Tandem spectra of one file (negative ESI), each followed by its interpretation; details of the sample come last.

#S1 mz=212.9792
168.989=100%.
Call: C4HF7O2, seen as [M-H]-; assigned to PFBA, O=C(O)C(F)(F)C(F)(F)C(F)(F)F. Likely class: Alkyl halides. tR 63 s. Collision energy 57.
Peaks:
- 168.989 C3F7- (CO2 lost)
Possible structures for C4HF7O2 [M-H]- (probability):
- PFBA, O=C(O)C(F)(F)C(F)(F)C(F)(F)F: 0.94
- not listed: 0.06

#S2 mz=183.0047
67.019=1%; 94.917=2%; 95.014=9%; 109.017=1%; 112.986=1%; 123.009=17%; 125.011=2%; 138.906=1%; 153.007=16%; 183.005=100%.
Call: C6H4N2O5, seen as [M-H]-. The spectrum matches 2,4-Dinitrophenol, O=[N+]([O-])c1ccc(O)c([N+](=O)[O-])c1 (MSI level 2). (Phenols). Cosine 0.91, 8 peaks. tR 64 s. Collision energy 57.
Peaks:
- 67.019 C4H3O-
- 95.014 C5H3O2- (CN2O3 lost)
- 183.005 precursor

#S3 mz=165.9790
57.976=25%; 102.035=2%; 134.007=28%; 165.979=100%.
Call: C7H5NS2, seen as [M-H]-; assigned to 2-Mercaptobenzothiazole, Sc1nc2ccccc2s1. Likely class: Benzothiazoles. tR 65 s. Collision energy 57.
Peaks:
- 57.976 CNS-
- 102.035 C7H4N- (S2 lost)
- 134.007 C7H4NS- (S lost)
- 165.979 precursor
Possible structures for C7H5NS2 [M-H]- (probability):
- 2-Mercaptobenzothiazole, Sc1nc2ccccc2s1: 0.91
- not listed: 0.09

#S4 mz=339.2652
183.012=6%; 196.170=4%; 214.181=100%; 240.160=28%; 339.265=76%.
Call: The ion is C19H35N2O3-. tR 67 s. Collision energy 57.
Peaks:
- 214.181 C12H24NO2-
- 240.160 C13H22NO3- (C6H13N lost)
- 339.265 precursor

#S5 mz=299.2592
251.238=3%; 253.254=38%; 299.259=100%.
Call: The ion is C18H35O3-. Likely class: Fatty Acyls. tR 68 s. Collision energy 57.
Peaks:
- 251.238 C17H31O- (CH4O2 lost)
- 253.254 C17H33O- (CH2O2 lost)
- 299.259 precursor

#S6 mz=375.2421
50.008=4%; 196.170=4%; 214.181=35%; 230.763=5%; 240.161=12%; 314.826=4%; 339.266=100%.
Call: C19H36ClN2O3-; most likely C19H36N2O3 as [M+Cl]-. No structure assigned. tR 68 s. Collision energy 57.
Peaks:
- 196.170 C12H22NO-
- 214.181 C12H24NO2-
- 240.161 C13H22NO3-
- 339.266 C19H35N2O3- (HCl lost)
Possible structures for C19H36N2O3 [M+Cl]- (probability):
- CUDA (internal standard), O=C(O)CCCCCCCCCCCNC(=O)NC1CCCCC1: 0.08
- CCC=CCCNC(=O)NCCCCCCCCCCCC(=O)O (in silico): 0.03
- not listed: 0.89

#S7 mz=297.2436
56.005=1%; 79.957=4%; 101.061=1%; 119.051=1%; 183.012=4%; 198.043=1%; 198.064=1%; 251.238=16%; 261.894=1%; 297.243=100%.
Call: The ion is C18H33O3-. Likely class: Fatty Acyls. tR 68 s. Collision energy 57.
Peaks:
- 101.061 C5H9O2-
- 119.051 C8H7O-
- 251.238 C17H31O- (CH2O2 lost)
- 297.243 precursor

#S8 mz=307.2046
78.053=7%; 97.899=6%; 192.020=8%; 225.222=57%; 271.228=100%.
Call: The ion is C16H32ClO3-. tR 70 s. Collision energy 57.
Peaks:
- 225.222 C15H29O- (CH3ClO2 lost)
- 271.228 C16H31O3- (HCl lost)
Possible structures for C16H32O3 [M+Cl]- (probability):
- hydroxyhexadecanoate, CCCCCCCCCCCCCCC(O)C(=O)O: 0.30
- 9-hydroxyhexadecanoic acid, CCCCCCCC(O)CCCCCCCC(=O)O: 0.03
- not listed: 0.67

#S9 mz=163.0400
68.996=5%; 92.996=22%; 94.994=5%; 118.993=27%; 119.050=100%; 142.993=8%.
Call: C9H7O3-; most likely C9H8O3 as [M-H]-. No structure assigned. tR 71 s. Collision energy 57.
Peaks:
- 119.050 C8H7O- (CO2 lost)
Possible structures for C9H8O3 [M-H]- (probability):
- 3-hydroxycinnamic acid, O=C(O)C=Cc1cccc(O)c1: 0.07
- 4-Acetylbenzoic acid, CC(=O)c1ccc(C(=O)O)cc1: 0.05
- 3-oxo-3-phenylpropionic acid, O=C(O)CC(=O)c1ccccc1: 0.05
- p-coumaric acid, O=C(O)C=Cc1ccc(O)cc1: 0.04
- not listed: 0.79

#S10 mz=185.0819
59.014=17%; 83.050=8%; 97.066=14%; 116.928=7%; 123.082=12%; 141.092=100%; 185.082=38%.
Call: C9H13O4-; most likely C9H14O4 as [M-H]-. No structure assigned. tR 72 s. Collision energy 57.
Peaks:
- 59.014 C2H3O2-
- 83.050 C5H7O-
- 97.066 C6H9O- (C3H4O3 lost)
- 123.082 C8H11O- (CH2O3 lost)
- 141.092 C8H13O2- (CO2 lost)
- 185.082 precursor
Possible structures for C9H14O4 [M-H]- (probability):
- 1,1-Cyclopentanediacetic acid, O=C(O)CC1(CC(=O)O)CCCC1: 0.08
- Gabapentin Related Compound E, O=C(O)CC1(C(=O)O)CCCCC1: 0.05
- 3-(Carboxymethyl)-2,2-dimethylcyclobutanecarboxylic acid, CC1(C)C(CC(=O)O)CC1C(=O)O: 0.03
- not listed: 0.84

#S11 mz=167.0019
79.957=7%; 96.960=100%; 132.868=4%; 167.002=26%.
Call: C4H7O5S-; most likely C4H8O5S as [M-H]-. No structure assigned. Likely class: Organic sulfuric acids and derivatives. tR 72 s. Collision energy 57.
Peaks:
- 96.960 HO4S- (C4H6O lost)
- 167.002 precursor
Possible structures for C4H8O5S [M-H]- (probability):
- 1-(oxiran-2-yl)ethyl hydrogen sulfate, CC(OS(=O)(=O)O)C1CO1: 0.05
- 2-methoxyprop-2-enyl hydrogen sulfate, C=C(COS(=O)(=O)O)OC: 0.04
- sulfo 2-methylpropanoate, CC(C)C(=O)OS(=O)(=O)O: 0.04
- not listed: 0.87

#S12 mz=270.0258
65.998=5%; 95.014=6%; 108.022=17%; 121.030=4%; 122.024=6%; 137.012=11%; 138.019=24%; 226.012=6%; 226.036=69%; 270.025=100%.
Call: C10H8NO8-; most likely C10H9NO8 as [M-H]-. No structure assigned. Likely class: Benzene and substituted derivatives. tR 72 s. Collision energy 57.
Peaks:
- 65.998 C3NO-
- 95.014 C5H3O2-
- 108.022 C6H4O2-•
- 121.030 C7H5O2-
- 122.024 C6H4NO2-
- 138.019 C6H4NO3-
- 226.036 C9H8NO6- (CO2 lost)
- 270.025 precursor

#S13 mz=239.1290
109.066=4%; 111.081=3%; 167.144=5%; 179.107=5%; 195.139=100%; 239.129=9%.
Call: C13H19O4-; most likely C13H20O4 as [M-H]-. No structure assigned. tR 73 s. Collision energy 57.
Peaks:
- 167.144 C11H19O- (C2O3 lost)
- 179.107 C11H15O2- (C2H4O2 lost)
- 195.139 C12H19O2- (CO2 lost)
- 239.129 precursor
Possible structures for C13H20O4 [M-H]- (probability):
- CC(C)CC(=O)C1=C(O)C(CC(C)C)OC1=O: 0.08
- 2-heptyl-4-methylidene-5-oxooxolane-3-carboxylic acid, C=C1C(=O)OC(CCCCCCC)C1C(=O)O: 0.03
- not listed: 0.89

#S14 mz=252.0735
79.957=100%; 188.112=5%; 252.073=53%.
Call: C9H18NO3S2-; most likely C9H19NO3S2 as [M-H]-. No structure assigned. tR 73 s. Collision energy 57.
Peaks:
- 188.112 C9H18NOS- (O2S lost)
- 252.073 precursor

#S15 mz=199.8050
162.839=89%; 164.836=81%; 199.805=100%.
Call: Unknown. tR 73 s. Collision energy 57.

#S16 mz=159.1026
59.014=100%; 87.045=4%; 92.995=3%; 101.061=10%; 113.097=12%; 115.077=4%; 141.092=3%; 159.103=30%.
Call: The ion is C8H15O3-. tR 76 s. Collision energy 57.
Peaks:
- 59.014 C2H3O2-
- 87.045 C4H7O2- (C4H8O lost)
- 101.061 C5H9O2- (C3H6O lost)
- 113.097 C7H13O- (CH2O2 lost)
- 159.103 precursor

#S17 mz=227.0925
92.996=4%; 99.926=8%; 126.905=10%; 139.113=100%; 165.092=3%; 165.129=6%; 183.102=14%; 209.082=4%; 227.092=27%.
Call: C11H15O5-; most likely C11H16O5 as [M-H]-. No structure assigned. tR 77 s. Collision energy 57.
Peaks:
- 139.113 C9H15O- (C2O4 lost)
- 183.102 C10H15O3- (CO2 lost)
- 209.082 C11H13O4- (H2O lost)
- 227.092 precursor
Possible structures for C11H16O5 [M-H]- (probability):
- CC1=CC(=O)OC1(O)CCC(C)CC(=O)O: 0.06
- not listed: 0.94

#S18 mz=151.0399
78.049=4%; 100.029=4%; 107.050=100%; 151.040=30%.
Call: C8H7O3-; most likely C8H8O3 as [M-H]-. No structure assigned. tR 77 s. Collision energy 57.
Peaks:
- 107.050 C7H7O- (CO2 lost)
- 151.040 precursor
Possible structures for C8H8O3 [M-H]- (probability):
- 3-Methylsalicylic acid, Cc1cccc(C(=O)O)c1O: 0.07
- 2-Hydroxyphenylacetic acid, O=C(O)Cc1ccccc1O: 0.07
- Mandelic acid, O=C(O)C(O)c1ccccc1: 0.04
- not listed: 0.82

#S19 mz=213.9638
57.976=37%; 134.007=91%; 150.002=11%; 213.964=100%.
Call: C7H4NO3S2-; most likely C7H5NO3S2 as [M-H]-. No structure assigned. Likely class: Benzothiazoles. tR 77 s. Collision energy 57.
Peaks:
- 57.976 CNS-
- 134.007 C7H4NS- (SO3 lost)
- 150.002 C7H4NOS- (O2S lost)
- 213.964 precursor
Possible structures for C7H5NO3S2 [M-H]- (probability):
- 2-Benzothiazolesulfonic acid, O=S(=O)(O)c1nc2ccccc2s1: 0.50
- not listed: 0.50

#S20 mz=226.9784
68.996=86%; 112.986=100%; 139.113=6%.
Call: The ion is C4HF6O4-. tR 78 s. Collision energy 57.
Peaks:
- 68.996 CF3-
- 112.986 C2F3O2-

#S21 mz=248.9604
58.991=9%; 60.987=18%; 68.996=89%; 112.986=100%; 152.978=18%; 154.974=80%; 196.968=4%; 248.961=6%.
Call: The ion is C4F6NaO4-. Another ion of the same compound would help confirm this. tR 78 s. Collision energy 57.
Peaks:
- 68.996 CF3-
- 112.986 C2F3O2-
- 154.974 C2F4NaO2- (C2F2O2 lost)
- 248.961 precursor

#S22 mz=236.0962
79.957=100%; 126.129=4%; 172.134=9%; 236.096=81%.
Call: C9H18NO4S-; most likely C9H19NO4S as [M-H]-. No structure assigned. tR 81 s. Collision energy 57.
Peaks:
- 126.129 C8H16N-
- 172.134 C9H18NO2- (O2S lost)
- 236.096 precursor
Possible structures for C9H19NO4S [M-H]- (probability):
- (dibutylamino)-oxomethanesulfonic acid, CCCCN(CCCC)C(=O)S(=O)(=O)O: 0.11
- not listed: 0.89

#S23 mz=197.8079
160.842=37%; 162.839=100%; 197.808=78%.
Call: No confident match or formula. tR 81 s. Collision energy 57.

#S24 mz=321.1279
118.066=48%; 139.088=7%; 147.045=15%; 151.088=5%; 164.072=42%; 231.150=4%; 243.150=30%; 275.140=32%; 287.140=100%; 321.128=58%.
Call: C16H21N2O3S-; most likely C16H22N2O3S as [M-H]-. No structure assigned. Likely class: Carboxylic acids and derivatives. tR 81 s. Collision energy 57.
Peaks:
- 118.066 C8H8N-
- 139.088 C7H11N2O-
- 147.045 C9H7O2-
- 151.088 C8H11N2O-
- 164.072 C9H10NO2-
- 231.150 C14H19N2O- (C2H2O2S lost)
- 243.150 C15H19N2O- (CH2O2S lost)
- 275.140 C15H19N2O3- (CH2S lost)
- 287.140 C16H19N2O3- (H2S lost)
- 321.128 precursor
Possible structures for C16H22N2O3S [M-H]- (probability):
- CC(C)C1NC(C(=O)NC(Cc2ccccc2)C(=O)O)CS1 (in silico): 0.14
- CCCC1NC(C(=O)NC(Cc2ccccc2)C(=O)O)CS1 (in silico): 0.03
- not listed: 0.83

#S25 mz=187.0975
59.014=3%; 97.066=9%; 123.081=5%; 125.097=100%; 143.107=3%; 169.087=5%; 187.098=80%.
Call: Neutral formula C9H16O4 ([M-H]-); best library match Azelaic acid, SMILES O=C(O)CCCCCCCC(=O)O. Belongs to Lipids and lipid-like molecules / Fatty Acyls. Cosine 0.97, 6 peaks. tR 82 s. Collision energy 57.
Peaks:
- 97.066 C6H9O- (C3H6O3 lost)
- 123.081 C8H11O- (CH2O2 + H2O lost)
- 125.097 C8H13O- (CH2O3 lost)
- 143.107 C8H15O2- (CO2 lost)
- 169.087 C9H13O3- (H2O lost)
- 187.098 precursor

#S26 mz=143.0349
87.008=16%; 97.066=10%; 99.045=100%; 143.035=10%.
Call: C6H7O4-; most likely C6H8O4 as [M-H]-. No structure assigned. tR 82 s. Collision energy 57.
Peaks:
- 87.008 C3H3O3- (C3H4O lost)
- 99.045 C5H7O2- (CO2 lost)
- 143.035 precursor

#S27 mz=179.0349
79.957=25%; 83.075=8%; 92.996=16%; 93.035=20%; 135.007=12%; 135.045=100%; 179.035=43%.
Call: C9H7O4-; most likely C9H8O4 as [M-H]-. No structure assigned. tR 83 s. Collision energy 57.
Peaks:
- 93.035 C6H5O- (C3H2O3 lost)
- 135.045 C8H7O2- (CO2 lost)
- 179.035 precursor

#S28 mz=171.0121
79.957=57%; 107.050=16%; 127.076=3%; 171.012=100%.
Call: [M-H]- of p-Toluenesulfonic acid (C7H8O3S); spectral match. c1cc(C)ccc1S(=O)(=O)O. Compound class: Benzene and substituted derivatives. tR 83 s. Collision energy 57.
Peaks:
- 107.050 C7H7O- (O2S lost)
- 171.012 precursor

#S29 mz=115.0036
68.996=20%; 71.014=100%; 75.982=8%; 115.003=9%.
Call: The ion is C4H3O4-. tR 83 s. Collision energy 57.
Peaks:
- 71.014 C3H3O2- (CO2 lost)
- 115.003 precursor

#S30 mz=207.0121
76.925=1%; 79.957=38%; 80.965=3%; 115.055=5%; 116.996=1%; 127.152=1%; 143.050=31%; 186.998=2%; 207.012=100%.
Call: C10H7O3S-; most likely C10H8O3S as [M-H]-. No structure assigned. tR 84 s. Collision energy 57.
Peaks:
- 80.965 HO3S-
- 115.055 C9H7- (CO3S lost)
- 143.050 C10H7O- (O2S lost)
- 207.012 precursor
Possible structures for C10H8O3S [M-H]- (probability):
- 2-Naphthalenesulfonic acid, O=S(=O)(O)c1ccc2ccccc2c1: 0.30
- 1-naphthalenesulfonate, O=S(=O)(O)c1cccc2ccccc12: 0.20
- not listed: 0.50

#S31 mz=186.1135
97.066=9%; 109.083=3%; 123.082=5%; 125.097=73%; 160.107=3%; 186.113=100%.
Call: C9H16NO3-; most likely C9H17NO3 as [M-H]-. No structure assigned. tR 84 s. Collision energy 57.
Peaks:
- 97.066 C6H9O- (C3H7NO2 lost)
- 123.082 C8H11O- (CH5NO2 lost)
- 125.097 C8H13O- (CH3NO2 lost)
- 186.113 precursor

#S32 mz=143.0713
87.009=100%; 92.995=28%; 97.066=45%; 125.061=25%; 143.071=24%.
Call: The ion is C7H11O3-. tR 86 s. Collision energy 57.
Peaks:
- 87.009 C3H3O3- (C4H8 lost)
- 97.066 C6H9O- (CH2O2 lost)
- 125.061 C7H9O2- (H2O lost)
- 143.071 precursor

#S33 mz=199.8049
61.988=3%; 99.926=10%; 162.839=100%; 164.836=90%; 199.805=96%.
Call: Unassigned. tR 87 s. Collision energy 57.

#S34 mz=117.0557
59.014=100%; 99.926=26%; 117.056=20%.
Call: The ion is C5H9O3-. tR 92 s. Collision energy 57.
Peaks:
- 59.014 C2H3O2- (C3H6O lost)
- 117.056 precursor

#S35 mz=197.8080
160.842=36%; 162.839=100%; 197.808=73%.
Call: Unknown. tR 95 s. Collision energy 57.

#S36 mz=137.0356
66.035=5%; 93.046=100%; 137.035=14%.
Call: C6H5N2O2-; most likely C6H6N2O2 as [M-H]-. No structure assigned. tR 97 s. Collision energy 57.
Peaks:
- 66.035 C4H4N- (C2HNO2 lost)
- 93.046 C5H5N2- (CO2 lost)
- 137.035 precursor
Possible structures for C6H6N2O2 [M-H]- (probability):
- 2-aminonicotinic acid, Nc1ncccc1C(=O)O: 0.31
- Urocanic acid, O=C(O)C=Cc1cnc[nH]1: 0.08
- 6-aminonicotinic acid, Nc1ccc(C(=O)O)cn1: 0.06
- not listed: 0.55

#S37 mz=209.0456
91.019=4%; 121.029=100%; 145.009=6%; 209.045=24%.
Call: C10H9O5-; most likely C10H10O5 as [M-H]-. No structure assigned. Likely class: Benzene and substituted derivatives. tR 97 s. Collision energy 57.
Peaks:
- 121.029 C7H5O2- (C3H4O3 lost)
- 209.045 precursor
Possible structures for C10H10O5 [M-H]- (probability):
- 4-[(2-hydroxyethoxy)carbonyl]benzoic acid, O=C(O)c1ccc(C(=O)OCCO)cc1: 0.45
- O=C1OCCOC(O)(O)c2ccc1cc2: 0.03
- not listed: 0.52

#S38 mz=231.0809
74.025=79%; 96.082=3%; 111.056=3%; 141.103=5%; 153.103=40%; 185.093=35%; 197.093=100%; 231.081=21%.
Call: The ion is C9H15N2O3S-. Likely class: Carboxylic acids and derivatives. tR 99 s. Collision energy 57.
Peaks:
- 74.025 C2H4NO2-
- 141.103 C7H13N2O- (C2H2O2S lost)
- 153.103 C8H13N2O- (CH2O2S lost)
- 185.093 C8H13N2O3- (CH2S lost)
- 197.093 C9H13N2O3- (H2S lost)
- 231.081 precursor

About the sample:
Species: Homo sapiens
Instrument: Thermo Q Exactive HF hybrid Orbitrap
Preparation in this study: Cells washed in PBS, scraped, extracted in ice-cold methanol with internal lipid standards; HILIC metabolomics and lipidomics on Q Exactive HF, positive and negative mode separately, full MS-ddMS2.
Run details: time: 4 days; material: A549 cells; strain: A549; treatment: mock infection (DMEM only); genotype: Human
Project: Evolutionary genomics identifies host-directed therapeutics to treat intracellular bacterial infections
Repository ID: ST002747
